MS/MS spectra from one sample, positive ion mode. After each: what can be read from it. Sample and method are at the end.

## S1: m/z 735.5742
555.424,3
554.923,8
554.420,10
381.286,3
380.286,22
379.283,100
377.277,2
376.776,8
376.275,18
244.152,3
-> The ion is C42H80NaO8+. RT = 581 s

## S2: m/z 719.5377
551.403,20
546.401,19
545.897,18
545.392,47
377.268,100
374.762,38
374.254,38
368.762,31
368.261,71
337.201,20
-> Not annotated. RT = 559 s

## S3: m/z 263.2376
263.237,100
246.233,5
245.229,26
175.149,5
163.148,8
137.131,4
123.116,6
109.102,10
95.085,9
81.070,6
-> The ion is C18H31O+. Possibly formed in the source. RT = 545 s.
Peak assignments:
- 263.237 = precursor
- 245.229 = C18H29+ (H2O lost)
- 175.149 = C13H19+ (C5H12O lost)
- 163.148 = C12H19+ (C6H12O lost)
- 123.116 = C9H15+ (C9H16O lost)
- 109.102 = C8H13+ (C10H18O lost)
- 95.085 = C7H11+ (C11H20O lost)
- 81.070 = C6H9+ (C12H22O lost)

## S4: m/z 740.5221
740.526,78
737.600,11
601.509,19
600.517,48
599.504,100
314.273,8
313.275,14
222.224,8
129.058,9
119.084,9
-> phosphatidylethanolamine; PE 36:4; C41H74NO8P; [M+H]+. Only the total of carbons and double bonds is known. RT = 795 s.
Peak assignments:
- 740.526 = precursor
- 599.504 = C39H67O4+ (C2H8NO4P lost)
- 313.275 = C19H37O3+
- 222.224 = C15H28N+

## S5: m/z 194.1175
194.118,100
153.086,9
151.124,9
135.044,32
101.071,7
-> The ion is C11H16NO2+. RT = 645 s.
Peak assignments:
- 194.118 = precursor
- 135.044 = C8H7O2+ (C3H9N lost)

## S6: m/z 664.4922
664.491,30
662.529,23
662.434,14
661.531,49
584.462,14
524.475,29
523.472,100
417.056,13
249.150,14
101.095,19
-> phosphatidylethanolamine; PE 30:0; C35H70NO8P; [M+H]+. RT = 784 s.
Peak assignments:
- 664.491 = precursor
- 584.462 = C30H67NO7P+ (C5H4O lost)
- 523.472 = C33H63O4+ (C2H8NO4P lost)
- 249.150 = C15H21O3+

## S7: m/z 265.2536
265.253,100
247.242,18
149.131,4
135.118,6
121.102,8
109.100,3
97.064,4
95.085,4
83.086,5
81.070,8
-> The ion is C18H33O+. Possibly formed in the source. RT = 588 s.
Peak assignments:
- 265.253 = precursor
- 247.242 = C18H31+ (H2O lost)
- 135.118 = C10H15+ (C8H18O lost)
- 121.102 = C9H13+ (C9H20O lost)
- 97.064 = C6H9O+ (C12H24 lost)
- 95.085 = C7H11+ (C11H22O lost)
- 83.086 = C6H11+ (C12H22O lost)
- 81.070 = C6H9+ (C12H24O lost)

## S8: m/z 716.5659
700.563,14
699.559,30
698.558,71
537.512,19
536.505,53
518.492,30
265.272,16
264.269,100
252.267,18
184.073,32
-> Level 3: C40H77NO9 | [M+H]+ | HexCer 34:1;O3 or isomer. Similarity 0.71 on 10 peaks. RT = 738 s.
Peak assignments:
- 698.558 = C40H76NO8+ (H2O lost)
- 536.505 = C34H66NO3+ (C6H12O6 lost)
- 518.492 = C34H64NO2+ (C6H14O7 lost)
- 264.269 = C18H34N+

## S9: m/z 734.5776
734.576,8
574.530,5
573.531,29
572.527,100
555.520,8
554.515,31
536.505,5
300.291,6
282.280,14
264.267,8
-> Ion C40H80NO10+, likely [M+H]+ of C40H79NO10; structure open. RT = 707 s.
Peak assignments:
- 734.576 = precursor
- 572.527 = C34H70NO5+ (C6H10O5 lost)
- 554.515 = C34H68NO4+ (C6H12O6 lost)
- 536.505 = C34H66NO3+ (C6H14O7 lost)
- 300.291 = C18H38NO2+
- 282.280 = C18H36NO+

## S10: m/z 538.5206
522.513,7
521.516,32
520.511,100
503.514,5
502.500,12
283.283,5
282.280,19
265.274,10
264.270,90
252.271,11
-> Fragments are those of a ceramide. Mass fits Cer 18:1;O2/16:0, C34H67NO3, as [M+H]+. RT = 831 s.
Peak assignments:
- 520.511 = C34H66NO2+ (H2O lost)
- 502.500 = C34H64NO+ (2 H2O lost)
- 282.280 = C18H36NO+
- 264.270 = C18H34N+
- 252.271 = C17H34N+

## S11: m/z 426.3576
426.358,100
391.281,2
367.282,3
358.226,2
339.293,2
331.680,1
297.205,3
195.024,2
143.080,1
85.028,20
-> The ion is C25H48NO4+. RT = 491 s.
Peak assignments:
- 426.358 = precursor
- 297.205 = C17H29O4+ (C8H19N lost)
- 85.028 = C4H5O2+

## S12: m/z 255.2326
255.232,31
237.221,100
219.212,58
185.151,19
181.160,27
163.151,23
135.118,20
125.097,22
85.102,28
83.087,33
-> The ion is C16H31O2+. RT = 566 s.
Peak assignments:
- 255.232 = precursor
- 237.221 = C16H29O+ (H2O lost)
- 219.212 = C16H27+ (2 H2O lost)
- 181.160 = C12H21O+ (C4H10O lost)
- 135.118 = C10H15+ (C6H16O2 lost)
- 125.097 = C8H13O+ (C8H18O lost)
- 85.102 = C6H13+ (C10H18O2 lost)
- 83.087 = C6H11+ (C10H20O2 lost)

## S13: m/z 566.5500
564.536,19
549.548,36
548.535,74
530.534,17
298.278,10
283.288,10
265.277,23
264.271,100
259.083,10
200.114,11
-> ceramide; Cer 18:1;O2/18:0; C36H71NO3; [M+H]+. Double-bond positions are not determined. RT = 703 s.
Peak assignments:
- 530.534 = C36H68NO+ (2 H2O lost)
- 264.271 = C18H34N+

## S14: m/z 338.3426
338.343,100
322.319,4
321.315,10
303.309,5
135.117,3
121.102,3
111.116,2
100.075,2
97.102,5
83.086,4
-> Ion C22H44NO+, likely [M+H]+ of C22H43NO; structure open. RT = 690 s.
Peak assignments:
- 338.343 = precursor
- 321.315 = C22H41O+ (NH3 lost)
- 135.117 = C10H15+
- 121.102 = C9H13+
- 111.116 = C8H15+
- 100.075 = C5H10NO+
- 97.102 = C7H13+
- 83.086 = C6H11+

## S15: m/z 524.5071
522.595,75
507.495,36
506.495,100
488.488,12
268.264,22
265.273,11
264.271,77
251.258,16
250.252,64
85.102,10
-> Ion C33H66NO3+, likely [M+H]+ of C33H65NO3; structure open. RT = 802 s.
Peak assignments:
- 506.495 = C33H64NO2+ (H2O lost)
- 488.488 = C33H62NO+ (2 H2O lost)
- 268.264 = C17H34NO+
- 264.271 = C18H34N+
- 250.252 = C17H32N+
- 85.102 = C6H13+

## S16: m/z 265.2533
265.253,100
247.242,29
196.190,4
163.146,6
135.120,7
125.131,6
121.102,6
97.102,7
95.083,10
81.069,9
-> The ion is C18H33O+. RT = 629 s.
Peak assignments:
- 265.253 = precursor
- 247.242 = C18H31+ (H2O lost)
- 121.102 = C9H13+ (C9H20O lost)
- 97.102 = C7H13+ (C11H20O lost)
- 81.069 = C6H9+ (C12H24O lost)

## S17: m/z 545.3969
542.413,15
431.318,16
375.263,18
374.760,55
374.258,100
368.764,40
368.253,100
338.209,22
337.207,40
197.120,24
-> Unassigned. RT = 558 s

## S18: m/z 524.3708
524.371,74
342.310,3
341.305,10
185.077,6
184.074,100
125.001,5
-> The ion is C26H55NO7P+. RT = 496 s.
Peak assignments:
- 341.305 = C21H41O3+ (C5H14NO4P lost)
- 184.074 = C5H15NO4P+
- 125.001 = C2H6O4P+

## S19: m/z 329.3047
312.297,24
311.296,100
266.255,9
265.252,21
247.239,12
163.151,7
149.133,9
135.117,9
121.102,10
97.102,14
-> Ion C20H41O3+, likely [M+H]+ of C20H40O3; structure open. Likely class: Fatty Acyls. RT = 620 s.
Peak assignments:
- 311.296 = C20H39O2+ (H2O lost)
- 265.252 = C18H33O+ (C2H8O2 lost)
- 149.133 = C11H17+ (C9H24O3 lost)
- 135.117 = C10H15+ (C10H26O3 lost)
- 121.102 = C9H13+
- 97.102 = C7H13+
Structure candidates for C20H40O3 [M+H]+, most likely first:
- 0.09 ethyl 12-hydroxyoctadecanoate, CCCCCCC(O)CCCCCCCCCCC(=O)OCC
- 0.07 ethyl 10-hydroxyoctadecanoate, CCCCCCCCC(O)CCCCCCCCC(=O)OCC
- 0.06 ethyl 9-hydroxyoctadecanoate, CCCCCCCCCC(O)CCCCCCCC(=O)OCC
- 0.78 other

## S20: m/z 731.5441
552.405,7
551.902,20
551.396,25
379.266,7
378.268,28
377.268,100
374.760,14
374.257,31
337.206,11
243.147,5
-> The ion is C42H76NaO8+. RT = 561 s.
Peak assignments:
- 379.266 = C26H35O2+

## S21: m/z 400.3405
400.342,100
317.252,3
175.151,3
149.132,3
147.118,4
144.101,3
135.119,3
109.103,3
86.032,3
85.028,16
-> Level 3: CAR 16:0 | C23H45NO4 | [M+H]+. RT = 484 s.
Peak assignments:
- 400.342 = precursor
- 149.132 = C11H17+
- 147.118 = C11H15+
- 144.101 = C7H14NO2+
- 109.103 = C8H13+
- 85.028 = C4H5O2+

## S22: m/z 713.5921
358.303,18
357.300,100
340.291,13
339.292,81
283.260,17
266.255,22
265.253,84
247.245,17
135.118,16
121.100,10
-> The ion is C42H81O8+. RT = 591 s.
Peak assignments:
- 357.300 = C21H41O4+
- 339.292 = C21H39O3+
- 265.253 = C18H33O+
- 247.245 = C18H31+
- 135.118 = C10H15+

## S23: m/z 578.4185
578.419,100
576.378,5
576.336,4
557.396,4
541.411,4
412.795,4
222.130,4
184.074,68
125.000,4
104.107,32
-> Fragments are those of a lysophosphatidylcholine. Mass fits LPC 22:1, C30H60NO7P, as [M+H]+. Double-bond position and branching are not determined. RT = 571 s.
Peak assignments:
- 578.419 = precursor
- 222.130 = C16H16N+
- 184.074 = C5H15NO4P+
- 125.000 = C2H6O4P+
- 104.107 = C5H14NO+

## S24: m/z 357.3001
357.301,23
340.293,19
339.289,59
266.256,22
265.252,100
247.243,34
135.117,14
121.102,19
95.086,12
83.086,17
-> MG 18:1, C21H40O4, [M+H]+ (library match). RT = 577 s.
Peak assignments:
- 357.301 = precursor
- 339.289 = C21H39O3+ (H2O lost)
- 265.252 = C18H33O+ (C3H8O3 lost)
- 247.243 = C18H31+ (C3H10O4 lost)
- 135.117 = C10H15+
- 121.102 = C9H13+
- 95.086 = C7H11+
- 83.086 = C6H11+

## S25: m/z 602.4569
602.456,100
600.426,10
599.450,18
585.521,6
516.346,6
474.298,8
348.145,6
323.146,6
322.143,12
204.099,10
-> No confident match or formula. RT = 765 s

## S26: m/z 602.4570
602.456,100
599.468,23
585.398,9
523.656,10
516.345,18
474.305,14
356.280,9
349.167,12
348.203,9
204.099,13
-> Not annotated. RT = 730 s

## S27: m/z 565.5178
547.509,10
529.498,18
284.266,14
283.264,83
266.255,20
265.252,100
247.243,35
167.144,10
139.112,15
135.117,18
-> The ion is C36H69O4+. RT = 628 s.
Peak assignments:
- 547.509 = C36H67O3+ (H2O lost)
- 529.498 = C36H65O2+ (2 H2O lost)
- 283.264 = C18H35O2+
- 265.252 = C18H33O+
- 247.243 = C18H31+
- 167.144 = C11H19O+
- 139.112 = C9H15O+
- 135.117 = C10H15+

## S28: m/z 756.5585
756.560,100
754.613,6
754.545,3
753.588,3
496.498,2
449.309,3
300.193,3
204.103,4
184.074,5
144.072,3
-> Level 3: PC 34:3 | C42H78NO8P | [M+H]+. Only the total of carbons and double bonds is known. RT = 708 s.
Peak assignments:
- 756.560 = precursor
- 300.193 = C12H31NO5P+
- 204.103 = C12H14NO2+
- 184.074 = C5H15NO4P+

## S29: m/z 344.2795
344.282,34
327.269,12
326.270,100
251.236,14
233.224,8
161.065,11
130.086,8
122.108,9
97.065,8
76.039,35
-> The ion is C19H38NO4+. RT = 493 s.
Peak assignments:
- 344.282 = precursor
- 326.270 = C19H36NO3+ (H2O lost)
- 251.236 = C17H31O+ (C2H7NO3 lost)
- 130.086 = C6H12NO2+
- 97.065 = C6H9O+
- 76.039 = C2H6NO2+

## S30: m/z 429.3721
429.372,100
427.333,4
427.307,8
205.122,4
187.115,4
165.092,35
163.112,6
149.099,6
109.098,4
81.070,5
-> The ion is C29H49O2+. RT = 773 s.
Peak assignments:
- 429.372 = precursor
- 205.122 = C13H17O2+
- 165.092 = C10H13O2+
- 163.112 = C11H15O+
- 81.070 = C6H9+

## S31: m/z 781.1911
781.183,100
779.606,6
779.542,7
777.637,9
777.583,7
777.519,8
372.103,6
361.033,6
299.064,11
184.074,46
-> Unknown. RT = 768 s

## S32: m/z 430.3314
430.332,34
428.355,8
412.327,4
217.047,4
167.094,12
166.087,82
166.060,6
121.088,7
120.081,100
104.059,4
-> Ion C27H44NO3+, likely [M+H]+ of C27H43NO3; structure open. RT = 625 s.
Peak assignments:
- 430.332 = precursor
- 166.087 = C9H12NO2+
- 120.081 = C8H10N+

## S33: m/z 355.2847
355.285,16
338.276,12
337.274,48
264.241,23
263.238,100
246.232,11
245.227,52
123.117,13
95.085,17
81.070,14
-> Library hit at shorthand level: MG 18:2 | C21H38O4 | [M+H]+. The chain is known only by its carbons and double bonds. RT = 538 s.
Peak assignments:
- 355.285 = precursor
- 337.274 = C21H37O3+ (H2O lost)
- 263.238 = C18H31O+ (C3H8O3 lost)
- 245.227 = C18H29+ (C3H10O4 lost)
- 123.117 = C9H15+
- 95.085 = C7H11+
- 81.070 = C6H9+

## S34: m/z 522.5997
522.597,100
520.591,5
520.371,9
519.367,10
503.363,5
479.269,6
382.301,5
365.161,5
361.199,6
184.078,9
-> Unknown. RT = 659 s

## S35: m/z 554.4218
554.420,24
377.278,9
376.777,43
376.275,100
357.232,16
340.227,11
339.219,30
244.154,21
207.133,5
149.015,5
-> No annotation. RT = 586 s

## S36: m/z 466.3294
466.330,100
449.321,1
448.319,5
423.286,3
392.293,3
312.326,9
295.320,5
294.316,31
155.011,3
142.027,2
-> Ion C23H49NO6P+, likely [M+H]+ of C23H48NO6P; structure open. RT = 516 s.
Peak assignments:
- 466.330 = precursor
- 448.319 = C23H47NO5P+ (H2O lost)
- 423.286 = C21H44O6P+ (C2H5N lost)
- 392.293 = C20H43NO4P+ (C3H6O2 lost)
- 312.326 = C20H42NO+ (C3H7O5P lost)
- 294.316 = C20H40N+ (C3H9O6P lost)
- 155.011 = C3H8O5P+
- 142.027 = C2H9NO4P+
Structure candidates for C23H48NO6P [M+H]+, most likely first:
- 0.09 CCCCCCCCC=CCCCCCCCCNCCOP(=O)(O)OCC(O)CO (in silico)
- 0.91 other

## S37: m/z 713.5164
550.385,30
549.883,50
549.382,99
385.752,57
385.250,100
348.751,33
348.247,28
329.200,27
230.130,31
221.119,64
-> Unassigned. RT = 534 s

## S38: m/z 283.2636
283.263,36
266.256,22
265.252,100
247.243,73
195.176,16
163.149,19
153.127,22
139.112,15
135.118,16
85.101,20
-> The ion is C18H35O2+. RT = 628 s.
Peak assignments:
- 283.263 = precursor
- 265.252 = C18H33O+ (H2O lost)
- 247.243 = C18H31+ (2 H2O lost)
- 195.176 = C13H23O+ (C5H12O lost)
- 153.127 = C10H17O+ (C8H18O lost)
- 139.112 = C9H15O+ (C9H20O lost)
- 135.118 = C10H15+ (C8H20O2 lost)
- 85.101 = C6H13+ (C12H22O2 lost)

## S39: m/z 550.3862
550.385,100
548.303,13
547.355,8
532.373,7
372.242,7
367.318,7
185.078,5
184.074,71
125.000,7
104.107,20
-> Lipid: LPC 20:1 (C28H56NO7P, [M+H]+). The chain is known only by its carbons and double bonds. RT = 517 s.
Peak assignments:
- 550.385 = precursor
- 532.373 = C28H55NO6P+ (H2O lost)
- 184.074 = C5H15NO4P+
- 125.000 = C2H6O4P+
- 104.107 = C5H14NO+

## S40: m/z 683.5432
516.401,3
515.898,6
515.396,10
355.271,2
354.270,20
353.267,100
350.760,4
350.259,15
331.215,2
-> The ion is C38H76NaO8+. RT = 571 s

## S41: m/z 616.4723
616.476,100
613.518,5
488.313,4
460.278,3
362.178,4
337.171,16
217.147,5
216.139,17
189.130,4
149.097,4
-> Unknown. RT = 804 s

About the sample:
Sample origin: Mus musculus
Mass spectrometer: maXis
Material: feces
Method: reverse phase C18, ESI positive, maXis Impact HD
Extract: ethanol-water (9:1)
Title: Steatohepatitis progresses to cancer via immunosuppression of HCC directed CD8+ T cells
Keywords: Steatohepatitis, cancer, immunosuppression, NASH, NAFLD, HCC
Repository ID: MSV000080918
